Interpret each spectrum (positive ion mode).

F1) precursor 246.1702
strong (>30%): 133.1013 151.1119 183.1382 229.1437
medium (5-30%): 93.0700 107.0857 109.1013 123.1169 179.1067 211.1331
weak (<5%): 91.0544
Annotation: Composition C12H24NO4+; not identified further. (p = 1.00). Retention time: 17.3 min.
Peak formulas, by exact mass: m/z 229.1437 C12H21O4+ (loss of NH3); m/z 211.1331 C12H19O3+ (loss of H2O + NH3); m/z 183.1382 C11H19O2+ (loss of CH5NO2); m/z 179.1067 C11H15O2+ (loss of CH9NO2); m/z 151.1119 C10H15O+ (loss of C2H9NO3); m/z 133.1013 C10H13+ (loss of C2H11NO4); m/z 123.1169 C9H15+ (loss of C3H9NO4); m/z 109.1013 C8H13+ (loss of C4H11NO4); m/z 107.0857 C8H11+ (loss of C4H13NO4); m/z 93.0700 C7H9+ (loss of C5H15NO4)

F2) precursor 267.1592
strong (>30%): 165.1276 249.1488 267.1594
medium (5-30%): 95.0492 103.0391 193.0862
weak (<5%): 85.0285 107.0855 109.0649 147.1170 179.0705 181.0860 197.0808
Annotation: Composition C15H23O4+; not identified further. (p = 1.00). Retention time: 17.3 min.
Peak formulas, by exact mass: m/z 267.1594 C15H23O4+ (precursor); m/z 249.1488 C15H21O3+ (loss of H2O); m/z 193.0862 C11H13O3+ (loss of C4H10O); m/z 165.1276 C11H17O+ (loss of C4H6O3); m/z 147.1170 C11H15+ (loss of C4H8O4); m/z 103.0391 C4H7O3+ (loss of C11H16O); m/z 95.0492 C6H7O+ (loss of C9H16O3)

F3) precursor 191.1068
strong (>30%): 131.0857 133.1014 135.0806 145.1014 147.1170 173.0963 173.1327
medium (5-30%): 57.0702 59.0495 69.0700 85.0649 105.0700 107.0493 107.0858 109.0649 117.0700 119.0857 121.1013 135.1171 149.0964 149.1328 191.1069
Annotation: Composition C12H15O2+; not identified further. (p = 1.00). Retention time: 17.3 min.
Peak formulas, by exact mass: m/z 191.1069 C12H15O2+ (precursor); m/z 173.0963 C12H13O+ (loss of H2O); m/z 149.0964 C10H13O+ (loss of C2H2O); m/z 147.1170 C11H15+ (loss of CO2); m/z 145.1014 C11H13+ (loss of CH2O2); m/z 135.1171 C10H15+ (loss of C2O2); m/z 135.0806 C9H11O+ (loss of C3H4O); m/z 133.1014 C10H13+ (loss of C2H2O2); m/z 131.0857 C10H11+ (loss of C2H4O2); m/z 119.0857 C9H11+ (loss of C3H4O2); m/z 117.0700 C9H9+ (loss of C3H6O2); m/z 109.0649 C7H9O+ (loss of C5H6O); m/z 107.0858 C8H11+ (loss of C4H4O2); m/z 107.0493 C7H7O+ (loss of C5H8O); m/z 105.0700 C8H9+ (loss of C4H6O2); m/z 85.0649 C5H9O+ (loss of C7H6O); m/z 69.0700 C5H9+ (loss of C7H6O2); m/z 59.0495 C3H7O+ (loss of C9H8O); m/z 57.0702 C4H9+ (loss of C8H6O2)

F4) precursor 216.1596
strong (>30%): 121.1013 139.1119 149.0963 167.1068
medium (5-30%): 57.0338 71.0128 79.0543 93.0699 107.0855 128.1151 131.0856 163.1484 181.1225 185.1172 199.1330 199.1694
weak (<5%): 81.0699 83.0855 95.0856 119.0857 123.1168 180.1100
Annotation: Likely formula C11H18O3 ([M+NH4]+, ion C11H22NO3+). (p = 0.99). Retention time: 17.3 min.
Peak formulas, by exact mass: m/z 199.1330 C11H19O3+ (loss of NH3); m/z 185.1172 C10H17O3+ (loss of CH5N); m/z 181.1225 C11H17O2+ (loss of H2O + NH3); m/z 167.1068 C10H15O2+ (loss of CH7NO); m/z 149.0963 C10H13O+ (loss of CH9NO2); m/z 139.1119 C9H15O+ (loss of C2H7NO2); m/z 131.0856 C10H11+ (loss of CH11NO3); m/z 107.0855 C8H11+ (loss of C3H11NO3); m/z 95.0856 C7H11+ (loss of C4H11NO3); m/z 93.0699 C7H9+ (loss of C4H13NO3); m/z 83.0855 C6H11+ (loss of C5H11NO3); m/z 79.0543 C6H7+ (loss of C5H15NO3); m/z 71.0128 C3H3O2+ (loss of C8H19NO); m/z 57.0338 C3H5O+ (loss of C8H17NO2)

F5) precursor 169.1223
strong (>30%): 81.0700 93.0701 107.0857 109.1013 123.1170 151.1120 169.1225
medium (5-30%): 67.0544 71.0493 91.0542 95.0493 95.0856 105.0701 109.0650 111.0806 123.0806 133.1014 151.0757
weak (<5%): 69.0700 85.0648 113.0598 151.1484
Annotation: Composition C10H17O2+; not identified further. (p = 1.00). Retention time: 17.3 min.
Peak formulas, by exact mass: m/z 169.1225 C10H17O2+ (precursor); m/z 151.1120 C10H15O+ (loss of H2O); m/z 133.1014 C10H13+ (loss of 2 H2O); m/z 123.1170 C9H15+ (loss of CH2O2); m/z 123.0806 C8H11O+ (loss of C2H6O); m/z 113.0598 C6H9O2+ (loss of C4H8); m/z 111.0806 C7H11O+ (loss of C3H6O); m/z 109.1013 C8H13+ (loss of C2H4O2); m/z 109.0650 C7H9O+ (loss of C3H8O); m/z 107.0857 C8H11+ (loss of C2H6O2); m/z 105.0701 C8H9+ (loss of C2H8O2); m/z 95.0856 C7H11+ (loss of C3H6O2); m/z 95.0493 C6H7O+ (loss of C4H10O); m/z 93.0701 C7H9+ (loss of C3H8O2); m/z 91.0542 C7H7+ (loss of C3H10O2); m/z 85.0648 C5H9O+ (loss of C5H8O); m/z 81.0700 C6H9+ (loss of C4H8O2); m/z 71.0493 C4H7O+ (loss of C6H10O); m/z 69.0700 C5H9+ (loss of C5H8O2); m/z 67.0544 C5H7+ (loss of C5H10O2)

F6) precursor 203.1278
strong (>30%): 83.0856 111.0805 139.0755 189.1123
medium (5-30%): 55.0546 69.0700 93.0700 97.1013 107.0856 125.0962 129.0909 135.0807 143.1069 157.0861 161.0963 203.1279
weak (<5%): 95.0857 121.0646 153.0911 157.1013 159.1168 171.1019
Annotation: Composition C10H19O4+; not identified further. Class: Fatty Acyls. (p = 1.00). Retention time: 17.3 min.
Peak formulas, by exact mass: m/z 203.1279 C10H19O4+ (precursor); m/z 189.1123 C9H17O4+ (loss of CH2); m/z 171.1019 C9H15O3+ (loss of CH4O); m/z 157.0861 C8H13O3+ (loss of C2H6O); m/z 143.1069 C8H15O2+ (loss of C2H4O2); m/z 139.0755 C8H11O2+ (loss of C2H8O2); m/z 135.0807 C9H11O+ (loss of CH8O3); m/z 129.0909 C7H13O2+ (loss of C3H6O2); m/z 125.0962 C8H13O+ (loss of C2H6O3); m/z 111.0805 C7H11O+ (loss of C3H8O3); m/z 107.0856 C8H11+ (loss of C2H8O4); m/z 97.1013 C7H13+ (loss of C3H6O4); m/z 93.0700 C7H9+ (loss of C3H10O4); m/z 83.0856 C6H11+ (loss of C4H8O4); m/z 69.0700 C5H9+ (loss of C5H10O4); m/z 55.0546 C4H7+ (loss of C6H12O4)

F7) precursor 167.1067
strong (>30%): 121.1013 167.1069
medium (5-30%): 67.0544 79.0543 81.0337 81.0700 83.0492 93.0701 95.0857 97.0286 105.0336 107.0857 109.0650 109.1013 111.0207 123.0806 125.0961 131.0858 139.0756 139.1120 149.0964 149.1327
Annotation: Composition C10H15O2+; not identified further. (p = 1.00). Retention time: 17.3 min.
Peak formulas, by exact mass: m/z 167.1069 C10H15O2+ (precursor); m/z 149.0964 C10H13O+ (loss of H2O); m/z 139.1120 C9H15O+ (loss of CO); m/z 139.0756 C8H11O2+ (loss of C2H4); m/z 131.0858 C10H11+ (loss of 2 H2O); m/z 125.0961 C8H13O+ (loss of C2H2O); m/z 123.0806 C8H11O+ (loss of C2H4O); m/z 109.1013 C8H13+ (loss of C2H2O2); m/z 109.0650 C7H9O+ (loss of C3H6O); m/z 107.0857 C8H11+ (loss of C2H4O2); m/z 105.0336 C7H5O+ (loss of C3H10O); m/z 97.0286 C5H5O2+ (loss of C5H10); m/z 95.0857 C7H11+ (loss of C3H4O2); m/z 93.0701 C7H9+ (loss of C3H6O2); m/z 83.0492 C5H7O+ (loss of C5H8O); m/z 81.0700 C6H9+ (loss of C4H6O2); m/z 81.0337 C5H5O+ (loss of C5H10O); m/z 79.0543 C6H7+ (loss of C4H8O2); m/z 67.0544 C5H7+ (loss of C5H8O2)

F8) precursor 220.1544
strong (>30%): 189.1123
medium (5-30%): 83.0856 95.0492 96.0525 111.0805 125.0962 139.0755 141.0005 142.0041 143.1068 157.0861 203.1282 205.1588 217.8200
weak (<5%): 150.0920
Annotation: Likely formula C10H18O4 ([M+NH4]+, ion C10H22NO4+). Class: Fatty Acyls. (p = 0.93). Retention time: 17.3 min.
Peak formulas, by exact mass: m/z 203.1282 C10H19O4+ (loss of NH3); m/z 189.1123 C9H17O4+ (loss of CH5N); m/z 157.0861 C8H13O3+ (loss of C2H9NO); m/z 150.0920 C9H12NO+ (loss of CH10O3); m/z 143.1068 C8H15O2+ (loss of C2H7NO2); m/z 139.0755 C8H11O2+ (loss of C2H11NO2); m/z 125.0962 C8H13O+ (loss of C2H9NO3); m/z 111.0805 C7H11O+ (loss of C3H11NO3); m/z 95.0492 C6H7O+ (loss of C4H15NO3); m/z 83.0856 C6H11+ (loss of C4H11NO4)
Structure candidates for C10H18O4 [M+NH4]+, most likely first: Dimethyl suberate, COC(=O)CCCCCCC(=O)OC: 0.43; COC(=O)CCCCCCCC(=O)O: 0.04; Sebacic acid, O=C(O)CCCCCCCCC(=O)O: 0.03; not listed: 0.50

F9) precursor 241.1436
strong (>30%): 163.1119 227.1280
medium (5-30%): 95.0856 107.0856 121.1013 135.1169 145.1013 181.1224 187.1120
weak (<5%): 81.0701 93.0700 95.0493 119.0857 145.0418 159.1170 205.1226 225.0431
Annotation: Likely formula C13H20O4 ([M+H]+, ion C13H21O4+). (p = 0.98). Retention time: 17.3 min.
Peak formulas, by exact mass: m/z 227.1280 C12H19O4+ (loss of CH2); m/z 205.1226 C13H17O2+ (loss of 2 H2O); m/z 187.1120 C13H15O+ (loss of 3 H2O); m/z 181.1224 C11H17O2+ (loss of C2H4O2); m/z 163.1119 C11H15O+ (loss of C2H6O3); m/z 159.1170 C12H15+ (loss of CH6O4); m/z 145.1013 C11H13+ (loss of C2H8O4); m/z 135.1169 C10H15+ (loss of C3H6O4); m/z 107.0856 C8H11+ (loss of C5H10O4); m/z 95.0856 C7H11+ (loss of C6H10O4); m/z 93.0700 C7H9+ (loss of C6H12O4)

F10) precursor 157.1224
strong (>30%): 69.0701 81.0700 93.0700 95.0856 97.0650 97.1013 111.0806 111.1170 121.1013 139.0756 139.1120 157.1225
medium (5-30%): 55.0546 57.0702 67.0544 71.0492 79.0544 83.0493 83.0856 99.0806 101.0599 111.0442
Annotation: Likely formula C9H16O2 ([M+H]+, ion C9H17O2+). Class: Lactones. (p = 0.94). Retention time: 17.4 min.
Peak formulas, by exact mass: m/z 157.1225 C9H17O2+ (precursor); m/z 139.1120 C9H15O+ (loss of H2O); m/z 111.1170 C8H15+ (loss of CH2O2); m/z 111.0806 C7H11O+ (loss of C2H6O); m/z 101.0599 C5H9O2+ (loss of C4H8); m/z 99.0806 C6H11O+ (loss of C3H6O); m/z 97.1013 C7H13+ (loss of C2H4O2); m/z 97.0650 C6H9O+ (loss of C3H8O); m/z 95.0856 C7H11+ (loss of C2H6O2); m/z 93.0700 C7H9+ (loss of C2H8O2); m/z 83.0856 C6H11+ (loss of C3H6O2); m/z 83.0493 C5H7O+ (loss of C4H10O); m/z 81.0700 C6H9+ (loss of C3H8O2); m/z 79.0544 C6H7+ (loss of C3H10O2); m/z 71.0492 C4H7O+ (loss of C5H10O); m/z 69.0701 C5H9+ (loss of C4H8O2); m/z 67.0544 C5H7+ (loss of C4H10O2); m/z 57.0702 C4H9+ (loss of C5H8O2); m/z 55.0546 C4H7+ (loss of C5H10O2)
Structure candidates for C9H16O2 [M+H]+, most likely first: Hept-trans-2-en-1-yl acetate, CCCCC=CCOC(C)=O: 0.03; hex-2-en-1-yl propanoate, CCCC=CCOC(=O)CC: 0.03; Delta-nonalactone, CCCCC1CCCC(=O)O1: 0.03; Allyl hexanoate, C=CCOC(=O)CCCCC: 0.03; not listed: 0.88

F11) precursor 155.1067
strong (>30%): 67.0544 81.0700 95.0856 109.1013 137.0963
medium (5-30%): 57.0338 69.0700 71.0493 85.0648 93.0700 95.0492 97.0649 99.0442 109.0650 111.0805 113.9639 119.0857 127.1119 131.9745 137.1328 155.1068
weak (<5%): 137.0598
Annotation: Composition C9H15O2+; not identified further. (p = 1.00). Retention time: 17.4 min.
Peak formulas, by exact mass: m/z 155.1068 C9H15O2+ (precursor); m/z 137.0963 C9H13O+ (loss of H2O); m/z 127.1119 C8H15O+ (loss of CO); m/z 119.0857 C9H11+ (loss of 2 H2O); m/z 111.0805 C7H11O+ (loss of C2H4O); m/z 109.1013 C8H13+ (loss of CH2O2); m/z 109.0650 C7H9O+ (loss of C2H6O); m/z 99.0442 C5H7O2+ (loss of C4H8); m/z 97.0649 C6H9O+ (loss of C3H6O); m/z 95.0856 C7H11+ (loss of C2H4O2); m/z 95.0492 C6H7O+ (loss of C3H8O); m/z 93.0700 C7H9+ (loss of C2H6O2); m/z 85.0648 C5H9O+ (loss of C4H6O); m/z 81.0700 C6H9+ (loss of C3H6O2); m/z 71.0493 C4H7O+ (loss of C5H8O); m/z 69.0700 C5H9+ (loss of C4H6O2); m/z 67.0544 C5H7+ (loss of C4H8O2); m/z 57.0338 C3H5O+ (loss of C6H10O)

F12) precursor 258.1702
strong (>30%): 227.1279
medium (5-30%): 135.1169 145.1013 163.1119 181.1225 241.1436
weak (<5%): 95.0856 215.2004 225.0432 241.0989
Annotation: Composition C13H24NO4+; not identified further. (p = 1.00). Retention time: 17.4 min.
Peak formulas, by exact mass: m/z 241.1436 C13H21O4+ (loss of NH3); m/z 227.1279 C12H19O4+ (loss of CH5N); m/z 181.1225 C11H17O2+ (loss of C2H7NO2); m/z 163.1119 C11H15O+ (loss of C2H9NO3); m/z 145.1013 C11H13+ (loss of C2H11NO4); m/z 135.1169 C10H15+ (loss of C3H9NO4)

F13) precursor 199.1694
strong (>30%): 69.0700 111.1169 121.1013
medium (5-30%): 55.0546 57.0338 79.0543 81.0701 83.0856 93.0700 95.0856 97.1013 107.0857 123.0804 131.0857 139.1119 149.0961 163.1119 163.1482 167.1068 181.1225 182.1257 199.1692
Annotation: Likely formula C12H22O2 ([M+H]+, ion C12H23O2+). (p = 1.00). Retention time: 17.4 min.
Peak formulas, by exact mass: m/z 199.1692 C12H23O2+ (precursor); m/z 163.1482 C12H19+ (loss of 2 H2O); m/z 139.1119 C9H15O+ (loss of C3H8O); m/z 111.1169 C8H15+ (loss of C4H8O2); m/z 107.0857 C8H11+ (loss of C4H12O2); m/z 97.1013 C7H13+ (loss of C5H10O2); m/z 95.0856 C7H11+ (loss of C5H12O2); m/z 93.0700 C7H9+ (loss of C5H14O2); m/z 83.0856 C6H11+ (loss of C6H12O2); m/z 81.0701 C6H9+ (loss of C6H14O2); m/z 79.0543 C6H7+ (loss of C6H16O2); m/z 69.0700 C5H9+ (loss of C7H14O2); m/z 57.0338 C3H5O+ (loss of C9H18O); m/z 55.0546 C4H7+ (loss of C8H16O2)
Structure candidates for C12H22O2 [M+H]+, most likely first: 5-Dodecanolide, CCCCCCCC1CCCC(=O)O1: 0.16; oct-7-enyl butanoate, C=CCCCCCCOC(=O)CCC: 0.09; not listed: 0.75

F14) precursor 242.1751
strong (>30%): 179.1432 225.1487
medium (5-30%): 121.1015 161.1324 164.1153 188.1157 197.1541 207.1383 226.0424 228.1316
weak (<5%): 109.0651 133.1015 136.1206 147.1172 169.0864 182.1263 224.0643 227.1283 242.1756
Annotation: Composition C13H24NO3+; not identified further. (p = 0.98). Retention time: 17.4 min.
Peak formulas, by exact mass: m/z 242.1756 C13H24NO3+ (precursor); m/z 225.1487 C13H21O3+ (loss of NH3); m/z 207.1383 C13H19O2+ (loss of H2O + NH3); m/z 197.1541 C12H21O2+ (loss of CH3NO); m/z 179.1432 C12H19O+ (loss of CH5NO2); m/z 169.0864 C9H13O3+ (loss of C4H11N); m/z 161.1324 C12H17+ (loss of CH7NO3)

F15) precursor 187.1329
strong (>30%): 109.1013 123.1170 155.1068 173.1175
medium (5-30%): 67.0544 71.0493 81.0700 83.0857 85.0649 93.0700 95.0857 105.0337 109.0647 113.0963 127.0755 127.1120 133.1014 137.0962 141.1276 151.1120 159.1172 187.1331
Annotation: Composition C10H19O3+; not identified further. (p = 1.00). Retention time: 17.4 min.
Peak formulas, by exact mass: m/z 187.1331 C10H19O3+ (precursor); m/z 173.1175 C9H17O3+ (loss of CH2); m/z 155.1068 C9H15O2+ (loss of CH4O); m/z 151.1120 C10H15O+ (loss of 2 H2O); m/z 141.1276 C9H17O+ (loss of CH2O2); m/z 137.0962 C9H13O+ (loss of CH6O2); m/z 133.1014 C10H13+ (loss of 3 H2O); m/z 127.1120 C8H15O+ (loss of C2H4O2); m/z 127.0755 C7H11O2+ (loss of C3H8O); m/z 123.1170 C9H15+ (loss of CH2O2 + H2O); m/z 113.0963 C7H13O+ (loss of C3H6O2); m/z 109.1013 C8H13+ (loss of C2H6O3); m/z 109.0647 C7H9O+ (loss of C3H10O2); m/z 95.0857 C7H11+ (loss of C3H8O3); m/z 93.0700 C7H9+ (loss of C3H10O3); m/z 85.0649 C5H9O+ (loss of C5H10O2); m/z 83.0857 C6H11+ (loss of C4H8O3); m/z 81.0700 C6H9+ (loss of C4H10O3); m/z 71.0493 C4H7O+ (loss of C6H12O2); m/z 67.0544 C5H7+ (loss of C5H12O3)

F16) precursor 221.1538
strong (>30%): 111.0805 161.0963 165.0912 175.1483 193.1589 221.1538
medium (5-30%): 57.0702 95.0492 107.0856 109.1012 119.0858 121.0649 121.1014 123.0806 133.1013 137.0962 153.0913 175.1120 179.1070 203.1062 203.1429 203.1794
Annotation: Composition C14H21O2+; not identified further. (p = 1.00). Retention time: 17.4 min.
Peak formulas, by exact mass: m/z 221.1538 C14H21O2+ (precursor); m/z 203.1429 C14H19O+ (loss of H2O); m/z 193.1589 C13H21O+ (loss of CO); m/z 179.1070 C11H15O2+ (loss of C3H6); m/z 175.1483 C13H19+ (loss of CH2O2); m/z 175.1120 C12H15O+ (loss of C2H6O); m/z 165.0912 C10H13O2+ (loss of C4H8); m/z 161.0963 C11H13O+ (loss of C3H8O); m/z 153.0913 C9H13O2+ (loss of C5H8); m/z 137.0962 C9H13O+ (loss of C5H8O); m/z 133.1013 C10H13+ (loss of C4H8O2); m/z 123.0806 C8H11O+ (loss of C6H10O); m/z 121.0649 C8H9O+ (loss of C6H12O); m/z 119.0858 C9H11+ (loss of C5H10O2); m/z 111.0805 C7H11O+ (loss of C7H10O); m/z 109.1012 C8H13+ (loss of C6H8O2); m/z 107.0856 C8H11+ (loss of C6H10O2); m/z 95.0492 C6H7O+ (loss of C8H14O); m/z 57.0702 C4H9+ (loss of C10H12O2)

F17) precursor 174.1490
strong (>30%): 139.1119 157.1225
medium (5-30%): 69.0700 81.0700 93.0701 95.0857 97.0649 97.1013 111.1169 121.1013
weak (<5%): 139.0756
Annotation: Likely formula C9H16O2 ([M+NH4]+, ion C9H20NO2+). Class: Lactones. (p = 0.98). Retention time: 17.4 min.
Peak formulas, by exact mass: m/z 157.1225 C9H17O2+ (loss of NH3); m/z 139.1119 C9H15O+ (loss of H2O + NH3); m/z 111.1169 C8H15+ (loss of CH5NO2); m/z 97.1013 C7H13+ (loss of C2H7NO2); m/z 97.0649 C6H9O+ (loss of C3H11NO); m/z 95.0857 C7H11+ (loss of C2H9NO2); m/z 93.0701 C7H9+ (loss of C2H11NO2); m/z 81.0700 C6H9+ (loss of C3H11NO2); m/z 69.0700 C5H9+ (loss of C4H11NO2)
Structure candidates for C9H16O2 [M+NH4]+, most likely first: -Nonanolactone, CCCCCC1CCC(=O)O1: 0.19; 3-Methyl-4-octanolide, CCCCC1OC(=O)CC1C: 0.11; 6-methyl-6-propyloxan-2-one, CCCC1(C)CCCC(=O)O1: 0.07; 6,6-diethyloxan-2-one, CCC1(CC)CCCC(=O)O1: 0.06; 4-methyl-4-pentyloxetan-2-one, CCCCCC1(C)CC(=O)O1: 0.04; not listed: 0.53

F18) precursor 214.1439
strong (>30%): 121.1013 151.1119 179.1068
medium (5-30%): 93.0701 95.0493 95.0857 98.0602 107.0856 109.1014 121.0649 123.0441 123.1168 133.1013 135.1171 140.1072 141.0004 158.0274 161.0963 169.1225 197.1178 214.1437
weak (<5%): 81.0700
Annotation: Likely formula C11H16O3 ([M+NH4]+, ion C11H20NO3+). (p = 0.99). Retention time: 17.4 min.
Peak formulas, by exact mass: m/z 214.1437 C11H20NO3+ (precursor); m/z 197.1178 C11H17O3+ (loss of NH3); m/z 179.1068 C11H15O2+ (loss of H2O + NH3); m/z 169.1225 C10H17O2+ (loss of CH3NO); m/z 161.0963 C11H13O+ (loss of 2 H2O + NH3); m/z 151.1119 C10H15O+ (loss of CH5NO2); m/z 135.1171 C10H15+ (loss of CH5NO3); m/z 133.1013 C10H13+ (loss of CH7NO3); m/z 123.1168 C9H15+ (loss of C2H5NO3); m/z 121.0649 C8H9O+ (loss of C3H11NO2); m/z 109.1014 C8H13+ (loss of C3H7NO3); m/z 107.0856 C8H11+ (loss of C3H9NO3); m/z 95.0857 C7H11+ (loss of C4H9NO3); m/z 95.0493 C6H7O+ (loss of C5H13NO2); m/z 93.0701 C7H9+ (loss of C4H11NO3); m/z 81.0700 C6H9+ (loss of C5H11NO3)

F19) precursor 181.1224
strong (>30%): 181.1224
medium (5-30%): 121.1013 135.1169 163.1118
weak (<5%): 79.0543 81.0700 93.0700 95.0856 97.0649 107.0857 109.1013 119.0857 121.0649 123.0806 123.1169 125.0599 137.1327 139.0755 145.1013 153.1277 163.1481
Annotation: Neutral formula C11H16O2 ([M+H]+); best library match Dihydroactinidiolide, SMILES CC1(C)CCCC2(C)OC(=O)C=C12. Isomers are not excluded. (Benzofurans). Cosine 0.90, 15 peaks. Retention time: 17.5 min.
Peak formulas, by exact mass: m/z 181.1224 C11H17O2+ (precursor); m/z 163.1118 C11H15O+ (loss of H2O); m/z 153.1277 C10H17O+ (loss of CO); m/z 145.1013 C11H13+ (loss of 2 H2O); m/z 139.0755 C8H11O2+ (loss of C3H6); m/z 137.1327 C10H17+ (loss of CO2); m/z 135.1169 C10H15+ (loss of CH2O2); m/z 125.0599 C7H9O2+ (loss of C4H8); m/z 123.0806 C8H11O+ (loss of C3H6O); m/z 119.0857 C9H11+ (loss of C2H6O2); m/z 109.1013 C8H13+ (loss of C3H4O2); m/z 107.0857 C8H11+ (loss of C3H6O2); m/z 95.0856 C7H11+ (loss of C4H6O2); m/z 93.0700 C7H9+ (loss of C4H8O2); m/z 81.0700 C6H9+ (loss of C5H8O2)

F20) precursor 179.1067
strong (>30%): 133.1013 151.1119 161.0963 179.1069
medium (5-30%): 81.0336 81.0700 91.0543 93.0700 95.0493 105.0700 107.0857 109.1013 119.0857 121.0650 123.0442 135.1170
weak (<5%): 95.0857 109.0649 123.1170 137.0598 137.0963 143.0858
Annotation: Composition C11H15O2+; not identified further. (p = 1.00). Retention time: 17.5 min.
Peak formulas, by exact mass: m/z 179.1069 C11H15O2+ (precursor); m/z 161.0963 C11H13O+ (loss of H2O); m/z 151.1119 C10H15O+ (loss of CO); m/z 143.0858 C11H11+ (loss of 2 H2O); m/z 137.0963 C9H13O+ (loss of C2H2O); m/z 137.0598 C8H9O2+ (loss of C3H6); m/z 135.1170 C10H15+ (loss of CO2); m/z 133.1013 C10H13+ (loss of CH2O2); m/z 123.1170 C9H15+ (loss of C2O2); m/z 123.0442 C7H7O2+ (loss of C4H8); m/z 121.0650 C8H9O+ (loss of C3H6O); m/z 119.0857 C9H11+ (loss of C2H4O2); m/z 109.1013 C8H13+ (loss of C3H2O2); m/z 109.0649 C7H9O+ (loss of C4H6O); m/z 107.0857 C8H11+ (loss of C3H4O2); m/z 105.0700 C8H9+ (loss of C3H6O2); m/z 95.0857 C7H11+ (loss of C4H4O2); m/z 95.0493 C6H7O+ (loss of C5H8O); m/z 93.0700 C7H9+ (loss of C4H6O2); m/z 91.0543 C7H7+ (loss of C4H8O2); m/z 81.0700 C6H9+ (loss of C5H6O2); m/z 81.0336 C5H5O+ (loss of C6H10O)

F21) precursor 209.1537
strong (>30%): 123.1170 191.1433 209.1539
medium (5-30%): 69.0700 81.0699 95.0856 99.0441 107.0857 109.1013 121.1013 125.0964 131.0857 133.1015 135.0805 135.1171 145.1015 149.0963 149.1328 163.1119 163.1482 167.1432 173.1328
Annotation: Composition C13H21O2+; not identified further. (p = 1.00). Retention time: 17.5 min.
Peak formulas, by exact mass: m/z 209.1539 C13H21O2+ (precursor); m/z 191.1433 C13H19O+ (loss of H2O); m/z 173.1328 C13H17+ (loss of 2 H2O); m/z 167.1432 C11H19O+ (loss of C2H2O); m/z 163.1482 C12H19+ (loss of CH2O2); m/z 163.1119 C11H15O+ (loss of C2H6O); m/z 149.1328 C11H17+ (loss of C2H4O2); m/z 149.0963 C10H13O+ (loss of C3H8O); m/z 145.1015 C11H13+ (loss of C2H8O2); m/z 135.1171 C10H15+ (loss of C3H6O2); m/z 135.0805 C9H11O+ (loss of C4H10O); m/z 133.1015 C10H13+ (loss of C3H8O2); m/z 131.0857 C10H11+ (loss of C3H10O2); m/z 125.0964 C8H13O+ (loss of C5H8O); m/z 123.1170 C9H15+ (loss of C4H6O2); m/z 109.1013 C8H13+ (loss of C5H8O2); m/z 107.0857 C8H11+ (loss of C5H10O2); m/z 99.0441 C5H7O2+ (loss of C8H14); m/z 95.0856 C7H11+ (loss of C6H10O2); m/z 81.0699 C6H9+ (loss of C7H12O2); m/z 69.0700 C5H9+ (loss of C8H12O2)

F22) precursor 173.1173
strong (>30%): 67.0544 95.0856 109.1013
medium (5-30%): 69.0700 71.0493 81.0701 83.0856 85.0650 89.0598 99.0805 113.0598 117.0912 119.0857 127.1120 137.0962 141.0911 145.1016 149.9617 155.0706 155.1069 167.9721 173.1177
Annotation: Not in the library, but it fragments like FA 9:2 offset by +18.0106 = +H2O. (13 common, 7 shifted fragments) That gives C9H17O3+. The formula is firmer than the structure. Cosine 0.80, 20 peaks. Retention time: 17.5 min.
Peak formulas, by exact mass: m/z 173.1177 C9H17O3+ (precursor); m/z 155.1069 C9H15O2+ (loss of H2O); m/z 137.0962 C9H13O+ (loss of 2 H2O); m/z 127.1120 C8H15O+ (loss of CH2O2); m/z 119.0857 C9H11+ (loss of 3 H2O); m/z 117.0912 C6H13O2+ (loss of C3H4O); m/z 113.0598 C6H9O2+ (loss of C3H8O); m/z 109.1013 C8H13+ (loss of CH2O2 + H2O); m/z 99.0805 C6H11O+ (loss of C3H6O2); m/z 95.0856 C7H11+ (loss of C2H6O3); m/z 89.0598 C4H9O2+ (loss of C5H8O); m/z 85.0650 C5H9O+ (loss of C4H8O2); m/z 83.0856 C6H11+ (loss of C3H6O3); m/z 81.0701 C6H9+ (loss of C3H8O3); m/z 71.0493 C4H7O+ (loss of C5H10O2); m/z 69.0700 C5H9+ (loss of C4H8O3); m/z 67.0544 C5H7+ (loss of C4H10O3)

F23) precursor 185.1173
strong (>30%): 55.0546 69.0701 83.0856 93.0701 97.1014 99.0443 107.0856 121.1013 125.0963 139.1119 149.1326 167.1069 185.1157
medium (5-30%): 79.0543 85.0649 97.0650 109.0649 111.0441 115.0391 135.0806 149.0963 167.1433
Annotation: Unknown. Retention time: 17.6 min.

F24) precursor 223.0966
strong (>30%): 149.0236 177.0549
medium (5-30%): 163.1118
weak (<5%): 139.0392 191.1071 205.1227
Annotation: Composition C12H15O4+; not identified further. Possibly formed in the source. (p = 1.00). Retention time: 17.6 min.
Peak formulas, by exact mass: m/z 177.0549 C10H9O3+ (loss of C2H6O); m/z 149.0236 C8H5O3+ (loss of C4H10O)

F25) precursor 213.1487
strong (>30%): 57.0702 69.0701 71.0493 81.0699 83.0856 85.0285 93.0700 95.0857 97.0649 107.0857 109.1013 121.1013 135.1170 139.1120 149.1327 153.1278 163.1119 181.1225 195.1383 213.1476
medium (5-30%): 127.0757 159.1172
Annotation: Composition C12H21O3+; not identified further. (p = 1.00). Retention time: 17.6 min.
Peak formulas, by exact mass: m/z 213.1476 C12H21O3+ (precursor); m/z 195.1383 C12H19O2+ (loss of H2O); m/z 181.1225 C11H17O2+ (loss of CH4O); m/z 163.1119 C11H15O+ (loss of CH6O2); m/z 159.1172 C12H15+ (loss of 3 H2O); m/z 153.1278 C10H17O+ (loss of C2H4O2); m/z 149.1327 C11H17+ (loss of CH2O2 + H2O); m/z 139.1120 C9H15O+ (loss of C3H6O2); m/z 135.1170 C10H15+ (loss of C2H6O3); m/z 127.0757 C7H11O2+ (loss of C5H10O); m/z 109.1013 C8H13+ (loss of C4H8O3); m/z 107.0857 C8H11+ (loss of C4H10O3); m/z 97.0649 C6H9O+ (loss of C6H12O2); m/z 95.0857 C7H11+ (loss of C5H10O3); m/z 93.0700 C7H9+ (loss of C5H12O3); m/z 85.0285 C4H5O2+ (loss of C8H16O); m/z 83.0856 C6H11+ (loss of C6H10O3); m/z 81.0699 C6H9+ (loss of C6H12O3); m/z 71.0493 C4H7O+ (loss of C8H14O2); m/z 69.0701 C5H9+ (loss of C7H12O3); m/z 57.0702 C4H9+ (loss of C8H12O3)

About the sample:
Listed for the study as a whole: Synechococcus, environmental samples
MS platform: Q Exactive HF
Preparation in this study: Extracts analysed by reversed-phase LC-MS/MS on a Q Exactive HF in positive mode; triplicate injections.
Material: algae extract
Method: positive mode LC-MS/MS, Q Exactive HF
Data set: DOM Interlab-LCMS 2021 - Lab24
Repository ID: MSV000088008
